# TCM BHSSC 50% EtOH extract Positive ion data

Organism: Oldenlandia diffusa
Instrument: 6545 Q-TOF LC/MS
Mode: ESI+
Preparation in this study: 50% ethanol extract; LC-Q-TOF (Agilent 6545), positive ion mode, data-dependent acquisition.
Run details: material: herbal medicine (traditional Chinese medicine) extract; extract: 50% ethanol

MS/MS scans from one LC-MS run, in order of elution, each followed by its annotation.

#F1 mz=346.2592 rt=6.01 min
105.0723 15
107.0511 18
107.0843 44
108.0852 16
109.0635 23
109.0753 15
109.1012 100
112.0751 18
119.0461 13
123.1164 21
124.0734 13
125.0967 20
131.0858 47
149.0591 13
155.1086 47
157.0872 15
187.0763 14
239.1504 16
The ion is C18H36NO5+. (p = 0.96).
Peaks: 107.0843 = C8H11+; 109.0635 = C7H9O+; 109.1012 = C8H13+; 112.0751 = C6H10NO+; 123.1164 = C9H15+; 131.0858 = C10H11+; 149.0591 = C9H9O2+; 157.0872 = C11H11N+•

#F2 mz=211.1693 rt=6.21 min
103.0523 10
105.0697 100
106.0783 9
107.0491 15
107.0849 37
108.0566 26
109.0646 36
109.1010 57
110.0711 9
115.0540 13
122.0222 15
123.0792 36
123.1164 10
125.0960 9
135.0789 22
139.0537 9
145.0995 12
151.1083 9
The ion is C13H23O2+. (p = 0.98).
Peaks: 105.0697 = C8H9+; 107.0491 = C7H7O+; 107.0849 = C8H11+; 108.0566 = C7H8O+•; 109.0646 = C7H9O+; 109.1010 = C8H13+; 123.0792 = C8H11O+; 123.1164 = C9H15+; 125.0960 = C8H13O+

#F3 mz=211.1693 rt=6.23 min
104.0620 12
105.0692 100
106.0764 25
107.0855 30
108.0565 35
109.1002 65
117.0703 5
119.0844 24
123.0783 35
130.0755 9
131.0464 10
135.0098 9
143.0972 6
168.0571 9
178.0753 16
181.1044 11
The ion is C13H23O2+. (p = 0.92).
Peaks: 104.0620 = C8H8+•; 105.0692 = C8H9+; 106.0764 = C8H10+•; 107.0855 = C8H11+; 108.0565 = C7H8O+•; 109.1002 = C8H13+
Chance of each structure for C13H22O2 [M+H]+: 4-(3-hydroxybutyl)-3,5,5-trimethylcyclohex-2-en-1-one, CC1=CC(=O)CC(C)(C)C1CCC(C)O, p=17%; Octahydro-2,5,5,8a-tetramethyl-7H-1-benzopyran-7-one, CC1CCC2C(C)(C)CC(=O)CC2(C)O1, p=6%; Allyl cyclohexanebutyrate, C=CCOC(=O)CCCC1CCCCC1, p=5%; none of these, p=72%

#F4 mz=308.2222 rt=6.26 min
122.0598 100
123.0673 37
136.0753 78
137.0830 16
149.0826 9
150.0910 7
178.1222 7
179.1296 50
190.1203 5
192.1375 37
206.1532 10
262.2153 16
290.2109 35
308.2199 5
Likely formula C18H29NO3 ([M+H]+, ion C18H30NO3+). Class: Pyridines and derivatives. (p = 0.99).
Peaks: 122.0598 = C7H8NO+; 123.0673 = C7H9NO+•; 136.0753 = C8H10NO+; 137.0830 = C8H11NO+•; 150.0910 = C9H12NO+; 178.1222 = C11H16NO+; 179.1296 = C11H17NO+•; 192.1375 = C12H18NO+; 206.1532 = C13H20NO+; 262.2153 = C17H28NO+; 290.2109 = C18H28NO2+; 308.2199 = precursor

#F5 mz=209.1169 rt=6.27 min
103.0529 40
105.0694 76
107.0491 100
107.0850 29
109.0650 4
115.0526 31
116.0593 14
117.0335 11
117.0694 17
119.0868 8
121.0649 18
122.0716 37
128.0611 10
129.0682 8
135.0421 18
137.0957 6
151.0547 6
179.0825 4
Likely formula C12H16O3 ([M+H]+, ion C12H17O3+). (p = 0.90).
Peaks: 103.0529 = C8H7+; 105.0694 = C8H9+; 107.0491 = C7H7O+; 107.0850 = C8H11+; 109.0650 = C7H9O+; 117.0694 = C9H9+; 121.0649 = C8H9O+; 122.0716 = C8H10O+•; 137.0957 = C9H13O+

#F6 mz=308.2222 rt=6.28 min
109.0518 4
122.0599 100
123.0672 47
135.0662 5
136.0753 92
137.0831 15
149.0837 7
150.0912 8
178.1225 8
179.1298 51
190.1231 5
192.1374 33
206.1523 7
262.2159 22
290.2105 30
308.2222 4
Likely formula C18H29NO3 ([M+H]+, ion C18H30NO3+). Class: Pyridines and derivatives. (p = 0.99).
Peaks: 122.0599 = C7H8NO+; 123.0672 = C7H9NO+•; 136.0753 = C8H10NO+; 137.0831 = C8H11NO+•; 150.0912 = C9H12NO+; 178.1225 = C11H16NO+; 179.1298 = C11H17NO+•; 192.1374 = C12H18NO+; 206.1523 = C13H20NO+; 262.2159 = C17H28NO+; 290.2105 = C18H28NO2+; 308.2222 = precursor

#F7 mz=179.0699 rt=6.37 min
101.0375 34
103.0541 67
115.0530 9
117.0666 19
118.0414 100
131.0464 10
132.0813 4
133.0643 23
The ion is C10H11O3+. (p = 0.99).
Peaks: 101.0375 = C8H5+; 103.0541 = C8H7+; 115.0530 = C9H7+; 118.0414 = C8H6O+•; 133.0643 = C9H9O+

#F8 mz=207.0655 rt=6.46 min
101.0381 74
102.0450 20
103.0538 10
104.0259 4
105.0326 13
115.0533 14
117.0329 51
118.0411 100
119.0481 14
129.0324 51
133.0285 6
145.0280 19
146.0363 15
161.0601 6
The ion is C11H11O4+. (p = 1.00).
Peaks: 101.0381 = C8H5+; 103.0538 = C8H7+; 105.0326 = C7H5O+; 115.0533 = C9H7+; 117.0329 = C8H5O+; 118.0411 = C8H6O+•; 119.0481 = C8H7O+; 129.0324 = C9H5O+; 133.0285 = C8H5O2+; 145.0280 = C9H5O2+; 146.0363 = C9H6O2+•; 161.0601 = C10H9O2+

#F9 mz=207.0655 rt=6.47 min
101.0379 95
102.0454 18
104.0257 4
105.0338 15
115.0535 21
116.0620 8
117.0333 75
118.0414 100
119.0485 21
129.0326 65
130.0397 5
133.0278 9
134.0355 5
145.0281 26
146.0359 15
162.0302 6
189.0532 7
The ion is C11H11O4+. (p = 1.00).
Peaks: 101.0379 = C8H5+; 102.0454 = C8H6+•; 105.0338 = C7H5O+; 115.0535 = C9H7+; 117.0333 = C8H5O+; 118.0414 = C8H6O+•; 119.0485 = C8H7O+; 129.0326 = C9H5O+; 133.0278 = C8H5O2+; 145.0281 = C9H5O2+; 146.0359 = C9H6O2+•; 189.0532 = C11H9O3+

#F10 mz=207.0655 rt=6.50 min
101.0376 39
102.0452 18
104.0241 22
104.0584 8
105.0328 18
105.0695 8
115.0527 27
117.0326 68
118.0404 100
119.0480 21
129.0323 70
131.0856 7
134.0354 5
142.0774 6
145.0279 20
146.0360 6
The ion is C11H11O4+. (p = 1.00).
Peaks: 101.0376 = C8H5+; 102.0452 = C8H6+•; 105.0328 = C7H5O+; 105.0695 = C8H9+; 117.0326 = C8H5O+; 118.0404 = C8H6O+•; 119.0480 = C8H7O+; 129.0323 = C9H5O+; 145.0279 = C9H5O2+

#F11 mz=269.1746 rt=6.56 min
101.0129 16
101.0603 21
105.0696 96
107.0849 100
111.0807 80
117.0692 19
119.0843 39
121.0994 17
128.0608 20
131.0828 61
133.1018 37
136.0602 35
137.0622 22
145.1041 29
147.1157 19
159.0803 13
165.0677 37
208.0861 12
The ion is C15H25O4+. (p = 0.97).
Peaks: 101.0603 = C5H9O2+; 105.0696 = C8H9+; 107.0849 = C8H11+; 111.0807 = C7H11O+; 117.0692 = C9H9+; 119.0843 = C9H11+; 128.0608 = C10H8+•; 147.1157 = C11H15+

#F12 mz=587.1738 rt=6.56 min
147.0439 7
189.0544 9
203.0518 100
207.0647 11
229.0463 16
Likely formula C27H32O13 ([M+Na]+, ion C27H32NaO13+). (p = 0.99).
Peaks: 147.0439 = C9H7O2+; 189.0544 = C11H9O3+; 203.0518 = C6H12NaO6+; 207.0647 = C11H11O4+; 229.0463 = C11H10NaO4+
Chance of each structure for C27H32O13 [M+Na]+: COC(=O)C1=COC(OC2OC(CO)C(O)C(O)C2O)C2C(CO)=CC(OC(=O)C=Cc3ccc(OC)cc3)C12, p=11%; none of these, p=89%

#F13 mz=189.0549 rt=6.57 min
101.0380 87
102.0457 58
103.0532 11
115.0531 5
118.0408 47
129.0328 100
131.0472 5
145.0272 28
The ion is C11H9O3+. (p = 1.00).
Peaks: 101.0380 = C8H5+; 102.0457 = C8H6+•; 103.0532 = C8H7+; 115.0531 = C9H7+; 118.0408 = C8H6O+•; 129.0328 = C9H5O+; 145.0272 = C9H5O2+

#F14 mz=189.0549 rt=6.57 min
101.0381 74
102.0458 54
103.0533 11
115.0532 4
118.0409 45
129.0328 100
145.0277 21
The ion is C11H9O3+. (p = 1.00).
Peaks: 101.0381 = C8H5+; 102.0458 = C8H6+•; 103.0533 = C8H7+; 115.0532 = C9H7+; 118.0409 = C8H6O+•; 129.0328 = C9H5O+; 145.0277 = C9H5O2+

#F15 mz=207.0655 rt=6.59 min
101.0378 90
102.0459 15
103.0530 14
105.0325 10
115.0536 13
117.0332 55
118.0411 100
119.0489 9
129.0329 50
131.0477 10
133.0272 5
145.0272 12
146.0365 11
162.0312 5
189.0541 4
The ion is C11H11O4+. (p = 1.00).
Peaks: 101.0378 = C8H5+; 102.0459 = C8H6+•; 103.0530 = C8H7+; 105.0325 = C7H5O+; 115.0536 = C9H7+; 117.0332 = C8H5O+; 118.0411 = C8H6O+•; 119.0489 = C8H7O+; 129.0329 = C9H5O+; 131.0477 = C9H7O+; 133.0272 = C8H5O2+; 145.0272 = C9H5O2+; 146.0365 = C9H6O2+•; 189.0541 = C11H9O3+

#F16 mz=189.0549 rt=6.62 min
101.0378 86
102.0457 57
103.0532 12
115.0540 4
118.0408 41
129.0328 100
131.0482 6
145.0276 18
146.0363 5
The ion is C11H9O3+. (p = 1.00).
Peaks: 101.0378 = C8H5+; 102.0457 = C8H6+•; 103.0532 = C8H7+; 115.0540 = C9H7+; 118.0408 = C8H6O+•; 129.0328 = C9H5O+; 131.0482 = C9H7O+; 145.0276 = C9H5O2+

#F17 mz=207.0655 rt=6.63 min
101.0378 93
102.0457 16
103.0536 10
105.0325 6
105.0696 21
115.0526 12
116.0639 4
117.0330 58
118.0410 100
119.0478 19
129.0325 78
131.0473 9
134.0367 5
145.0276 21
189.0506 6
The ion is C11H11O4+. (p = 1.00).
Peaks: 101.0378 = C8H5+; 102.0457 = C8H6+•; 103.0536 = C8H7+; 105.0325 = C7H5O+; 105.0696 = C8H9+; 117.0330 = C8H5O+; 118.0410 = C8H6O+•; 119.0478 = C8H7O+; 129.0325 = C9H5O+; 145.0276 = C9H5O2+

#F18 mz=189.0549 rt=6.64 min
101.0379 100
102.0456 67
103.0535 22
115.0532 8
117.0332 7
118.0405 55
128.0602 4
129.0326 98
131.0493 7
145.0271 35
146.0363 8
The ion is C11H9O3+. (p = 1.00).
Peaks: 101.0379 = C8H5+; 102.0456 = C8H6+•; 103.0535 = C8H7+; 115.0532 = C9H7+; 117.0332 = C8H5O+; 118.0405 = C8H6O+•; 129.0326 = C9H5O+; 131.0493 = C9H7O+; 145.0271 = C9H5O2+

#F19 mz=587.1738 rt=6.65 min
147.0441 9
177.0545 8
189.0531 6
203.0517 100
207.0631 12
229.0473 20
Likely formula C27H32O13 ([M+Na]+, ion C27H32NaO13+). Class: Prenol lipids. (p = 0.97).
Peaks: 147.0441 = C9H7O2+; 177.0545 = C10H9O3+; 189.0531 = C11H9O3+; 203.0517 = C6H12NaO6+; 207.0631 = C9H12NaO4+; 229.0473 = C11H10NaO4+
Chance of each structure for C27H32O13 [M+Na]+: COC(=O)C1=COC(OC2OC(CO)C(O)C(O)C2O)C2C(CO)=CC(OC(=O)C=Cc3ccc(OC)cc3)C12, p=10%; none of these, p=90%

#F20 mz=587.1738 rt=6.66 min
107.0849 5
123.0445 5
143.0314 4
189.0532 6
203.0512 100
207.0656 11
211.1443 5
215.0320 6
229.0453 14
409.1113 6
Likely formula C27H32O13 ([M+Na]+, ion C27H32NaO13+). (p = 0.94).
Peaks: 107.0849 = C8H11+; 123.0445 = C7H7O2+; 143.0314 = C4H8NaO4+; 189.0532 = C11H9O3+; 203.0512 = C6H12NaO6+; 207.0656 = C11H11O4+; 215.0320 = C12H7O4+; 229.0453 = C11H10NaO4+
Chance of each structure for C27H32O13 [M+Na]+: COC(=O)C1=COC(OC2OC(CO)C(O)C(O)C2O)C2C(CO)=CC(OC(=O)C=Cc3ccc(OC)cc3)C12, p=10%; none of these, p=90%
